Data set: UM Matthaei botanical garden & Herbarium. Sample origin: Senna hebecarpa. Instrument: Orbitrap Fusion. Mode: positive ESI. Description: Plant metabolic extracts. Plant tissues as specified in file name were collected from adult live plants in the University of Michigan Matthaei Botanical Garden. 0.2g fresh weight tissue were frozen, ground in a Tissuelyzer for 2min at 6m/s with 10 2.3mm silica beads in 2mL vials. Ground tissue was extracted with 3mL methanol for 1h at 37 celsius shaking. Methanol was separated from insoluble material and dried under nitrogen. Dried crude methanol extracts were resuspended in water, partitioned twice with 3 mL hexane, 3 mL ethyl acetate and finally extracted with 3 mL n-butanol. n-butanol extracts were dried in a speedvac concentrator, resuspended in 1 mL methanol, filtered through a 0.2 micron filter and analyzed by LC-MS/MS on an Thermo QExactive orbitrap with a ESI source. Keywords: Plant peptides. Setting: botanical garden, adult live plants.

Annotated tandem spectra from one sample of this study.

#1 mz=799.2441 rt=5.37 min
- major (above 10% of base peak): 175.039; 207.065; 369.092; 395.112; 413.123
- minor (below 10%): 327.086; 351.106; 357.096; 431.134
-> Ion C39H43O18+, likely [M+H]+ of C39H42O18; structure open. Likely class: Flavonoids. (p = 0.99).
Peak formulas, by exact mass: 175.039 C10H7O3+; 207.065 C11H11O4+; 327.086 C18H15O6+; 351.106 C17H19O8+; 357.096 C19H17O7+; 395.112 C22H19O7+; 413.123 C22H21O8+; 431.134 C22H23O9+
Possible structures for C39H42O18 [M+H]+ (probability): COc1cc(-c2cc(=O)c3c(O)c(C4CC(O)C(O)C(C)O4)c(OC4OC(COC(=O)C=Cc5cc(OC)c(O)c(OC)c5)C(O)C(O)C4O)cc3o2)ccc1O (in silico), p=12%; none of these, p=88%

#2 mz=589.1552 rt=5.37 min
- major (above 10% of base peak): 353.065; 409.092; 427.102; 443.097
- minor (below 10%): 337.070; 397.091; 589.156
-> Composition C28H29O14+; not identified further. (p = 0.97).
Peak formulas, by exact mass: 337.070 C19H13O6+; 353.065 C19H13O7+; 397.091 C21H17O8+ (loss of C7H12O6); 409.092 C22H17O8+ (loss of C6H12O6); 427.102 C22H19O9+ (loss of C6H10O5); 443.097 C22H19O10+ (loss of C6H10O4); 589.156 C28H29O14+ precursor

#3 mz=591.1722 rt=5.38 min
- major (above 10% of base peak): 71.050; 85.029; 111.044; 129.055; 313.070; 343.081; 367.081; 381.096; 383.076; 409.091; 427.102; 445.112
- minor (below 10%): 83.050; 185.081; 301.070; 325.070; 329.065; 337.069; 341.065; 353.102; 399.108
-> Level 3: related to the [M+H]+ ion of a known compound, CC1OC(c2c(O)cc3oc(-c4ccc(O)cc4)cc(=O)c3c2O)C(OC2OC(C)C(O)C(O)C2O)C(O)C1=O, with +CH2O (+30.0106 Da). 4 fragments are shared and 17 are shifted. Formula C28H30O14, [M+H]+. The scaffold is a hypothesis.
Peak formulas, by exact mass: 71.050 C4H7O+; 85.029 C4H5O2+; 129.055 C6H9O3+; 301.070 C16H13O6+; 313.070 C17H13O6+; 325.070 C18H13O6+; 329.065 C17H13O7+; 341.065 C18H13O7+; 343.081 C18H15O7+; 353.102 C20H17O6+; 381.096 C21H17O7+; 383.076 C20H15O8+; 399.108 C21H19O8+ (loss of C7H12O6); 409.091 C22H17O8+ (loss of C6H14O6); 427.102 C22H19O9+ (loss of C6H12O5); 445.112 C22H21O10+ (loss of C6H10O4)
